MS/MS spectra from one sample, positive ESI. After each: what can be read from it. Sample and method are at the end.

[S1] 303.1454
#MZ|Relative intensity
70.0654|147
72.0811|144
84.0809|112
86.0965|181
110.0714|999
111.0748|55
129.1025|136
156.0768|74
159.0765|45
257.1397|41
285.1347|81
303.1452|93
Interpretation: The ion is C15H19N4O3+. Class: Carboxylic acids and derivatives. Elutes at 0.4 min.
Peak assignments: 70.0654 C4H8N+; 72.0811 C4H10N+; 84.0809 C5H10N+; 86.0965 C5H12N+; 110.0714 C5H8N3+; 129.1025 C6H13N2O+; 156.0768 C6H10N3O2+; 159.0765 C6H11N2O3+; 257.1397 C14H17N4O+ (loss of CH2O2); 285.1347 C15H17N4O2+ (loss of H2O); 303.1452 precursor

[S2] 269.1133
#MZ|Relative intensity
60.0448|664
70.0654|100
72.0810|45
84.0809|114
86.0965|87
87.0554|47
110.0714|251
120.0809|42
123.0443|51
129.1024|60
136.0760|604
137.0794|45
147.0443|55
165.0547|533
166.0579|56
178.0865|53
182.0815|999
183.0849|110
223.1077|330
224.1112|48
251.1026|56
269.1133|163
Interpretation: Level 3: C12H16N2O5 | [M+H]+ | Ser-Tyr or isomer | NC(CO)C(=O)NC(Cc1ccc(O)cc1)C(=O)O. Belongs to Organic acids and derivatives > Carboxylic acids and derivatives. Elutes at 0.4 min.
Peak assignments: 60.0448 C2H6NO+; 87.0554 C3H7N2O+; 123.0443 C7H7O2+; 136.0760 C8H10NO+; 147.0443 C9H7O2+; 165.0547 C9H9O3+; 178.0865 C10H12NO2+ (loss of C2H5NO3); 182.0815 C9H12NO3+ (loss of C3H5NO2); 223.1077 C11H15N2O3+ (loss of CH2O2); 251.1026 C12H15N2O4+ (loss of H2O); 269.1133 precursor

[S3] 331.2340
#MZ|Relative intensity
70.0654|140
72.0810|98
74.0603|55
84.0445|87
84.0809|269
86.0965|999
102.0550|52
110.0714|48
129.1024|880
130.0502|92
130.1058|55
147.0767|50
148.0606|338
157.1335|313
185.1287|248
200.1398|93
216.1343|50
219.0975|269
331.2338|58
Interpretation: Ion C15H31N4O4+, likely [M+H]+ of C15H30N4O4; structure open. Class: Polypeptides. Elutes at 0.4 min.
Peak assignments: 70.0654 C4H8N+; 72.0810 C4H10N+; 74.0603 C3H8NO+; 84.0445 C4H6NO+; 84.0809 C5H10N+; 86.0965 C5H12N+; 102.0550 C4H8NO2+; 110.0714 C5H8N3+; 129.1024 C6H13N2O+; 130.0502 C5H8NO3+; 147.0767 C5H11N2O3+; 148.0606 C5H10NO4+; 157.1335 C8H17N2O+; 185.1287 C9H17N2O2+; 200.1398 C9H18N3O2+; 216.1343 C9H18N3O3+; 331.2338 precursor

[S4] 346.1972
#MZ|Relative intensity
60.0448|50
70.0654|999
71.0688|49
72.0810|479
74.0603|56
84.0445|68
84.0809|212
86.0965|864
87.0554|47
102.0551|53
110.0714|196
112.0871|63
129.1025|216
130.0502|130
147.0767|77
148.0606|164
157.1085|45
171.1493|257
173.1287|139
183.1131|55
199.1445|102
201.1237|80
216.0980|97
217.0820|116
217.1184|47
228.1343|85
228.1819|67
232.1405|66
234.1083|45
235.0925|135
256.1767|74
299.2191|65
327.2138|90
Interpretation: Ion C15H28N3O6+, likely [M+H]+ of C15H27N3O6; structure open. Elutes at 0.4 min.
Peak assignments: 60.0448 C2H6NO+; 70.0654 C4H8N+; 72.0810 C4H10N+; 74.0603 C3H8NO+; 84.0445 C4H6NO+; 84.0809 C5H10N+; 86.0965 C5H12N+; 87.0554 C3H7N2O+; 102.0551 C4H8NO2+; 110.0714 C5H8N3+; 112.0871 C5H10N3+; 129.1025 C6H13N2O+; 130.0502 C5H8NO3+; 147.0767 C5H11N2O3+; 148.0606 C5H10NO4+; 171.1493 C9H19N2O+; 173.1287 C8H17N2O2+; 183.1131 C9H15N2O2+; 199.1445 C10H19N2O2+; 201.1237 C9H17N2O3+; 216.0980 C8H14N3O4+; 217.0820 C8H13N2O5+; 217.1184 C9H17N2O4+; 228.1343 C10H18N3O3+; 234.1083 C8H16N3O5+; 235.0925 C8H15N2O6+

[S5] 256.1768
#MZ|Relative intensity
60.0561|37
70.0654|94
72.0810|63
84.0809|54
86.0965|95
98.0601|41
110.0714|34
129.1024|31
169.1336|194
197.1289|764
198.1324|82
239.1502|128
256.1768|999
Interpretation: Ion C11H22N5O2+, likely [M+H]+ of C11H21N5O2; structure open. Class: Carboxylic acids and derivatives. Elutes at 0.4 min.
Peak assignments: 70.0654 C4H8N+; 72.0810 C4H10N+; 84.0809 C5H10N+; 86.0965 C5H12N+; 98.0601 C5H8NO+; 110.0714 C5H8N3+; 129.1024 C6H13N2O+; 169.1336 C9H17N2O+ (loss of C2H5N3O); 197.1289 C10H17N2O2+ (loss of CH5N3); 239.1502 C11H19N4O2+ (loss of NH3); 256.1768 precursor
Candidates for C11H21N5O2 [M+H]+, with the chance of each: CC(C)C1NC(=O)C(CCCNC(=N)N)NC1=O (in silico) 18%; none of these 82%

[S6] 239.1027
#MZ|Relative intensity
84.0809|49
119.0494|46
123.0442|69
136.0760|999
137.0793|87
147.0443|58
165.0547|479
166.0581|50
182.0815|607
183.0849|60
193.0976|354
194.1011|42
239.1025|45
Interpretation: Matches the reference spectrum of Gly-Tyr. Formula C11H14N2O4, ion [M+H]+, structure NCC(=O)NC(Cc1ccc(O)cc1)C(=O)O. Compound class: Carboxylic acids and derivatives. Elutes at 0.4 min.
Peak assignments: 84.0809 C5H10N+; 119.0494 C8H7O+; 123.0442 C7H7O2+; 136.0760 C8H10NO+ tyrosine immonium; 147.0443 C9H7O2+ (loss of C2H8N2O2); 165.0547 C9H9O3+ (*C(Cc1ccc(O)cc1)C(=O)O); 182.0815 C9H12NO3+ (*NC(Cc1ccc(O)cc1)C(=O)O); 193.0976 C10H13N2O2+ (loss of CH2O2); 239.1025 precursor

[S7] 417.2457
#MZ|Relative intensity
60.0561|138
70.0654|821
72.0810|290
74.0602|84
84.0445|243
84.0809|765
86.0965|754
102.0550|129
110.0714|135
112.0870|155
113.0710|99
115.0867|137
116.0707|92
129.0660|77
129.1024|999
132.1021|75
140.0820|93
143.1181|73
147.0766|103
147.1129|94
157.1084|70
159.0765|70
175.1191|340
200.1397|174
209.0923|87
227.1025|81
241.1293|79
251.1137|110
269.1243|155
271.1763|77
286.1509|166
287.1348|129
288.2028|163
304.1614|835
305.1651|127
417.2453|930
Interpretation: Ion C17H33N6O6+, likely [M+H]+ of C17H32N6O6; structure open. Elutes at 0.5 min.
Peak assignments: 70.0654 C4H8N+; 72.0810 C4H10N+; 74.0602 C3H8NO+; 84.0445 C4H6NO+; 84.0809 C5H10N+; 86.0965 C5H12N+; 102.0550 C4H8NO2+; 110.0714 C5H8N3+; 112.0870 C5H10N3+; 113.0710 C5H9N2O+; 115.0867 C5H11N2O+; 116.0707 C5H10NO2+; 129.0660 C5H9N2O2+; 129.1024 C6H13N2O+; 132.1021 C6H14NO2+; 140.0820 C6H10N3O+; 143.1181 C7H15N2O+; 147.0766 C5H11N2O3+; 147.1129 C6H15N2O2+; 157.1084 C6H13N4O+; 159.0765 C6H11N2O3+; 175.1191 C6H15N4O2+; 200.1397 C9H18N3O2+; 209.0923 C10H13N2O3+; 227.1025 C10H15N2O4+; 241.1293 C10H17N4O3+; 269.1243 C11H17N4O4+; 271.1763 C12H23N4O3+; 286.1509 C11H20N5O4+; 287.1348 C11H19N4O5+; 288.2028 C12H26N5O3+; 304.1614 C11H22N5O5+; 417.2453 precursor

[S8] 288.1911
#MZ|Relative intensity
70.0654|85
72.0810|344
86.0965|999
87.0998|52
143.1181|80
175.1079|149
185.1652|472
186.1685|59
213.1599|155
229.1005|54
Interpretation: Ion C13H26N3O4+, likely [M+H]+ of C13H25N3O4; structure open. Class: Polypeptides. Elutes at 0.5 min.
Peak assignments: 70.0654 C4H8N+; 72.0810 C4H10N+; 86.0965 C5H12N+; 143.1181 C7H15N2O+; 175.1079 C7H15N2O3+; 185.1652 C10H21N2O+; 213.1599 C11H21N2O2+ (loss of C2H5NO2)
Candidates for C13H25N3O4 [M+H]+, with the chance of each: Ile-Val-Gly, CCC(C)C(N)C(=O)NC(C(=O)NCC(=O)O)C(C)C 43%; Val-Ile-Gly, CCC(C)C(NC(=O)C(N)C(C)C)C(=O)NCC(=O)O 4%; none of these 53%

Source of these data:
Organism or sample type: Klebsiella sp
Instrument: Q Exactive
Preparation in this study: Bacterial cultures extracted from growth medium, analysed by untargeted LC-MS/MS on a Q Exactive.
Run details: time: 72 h; material: bacterial culture; treatment: bile acids added; strain: G001187865 | Klebsiella sp 4_1_44
Title: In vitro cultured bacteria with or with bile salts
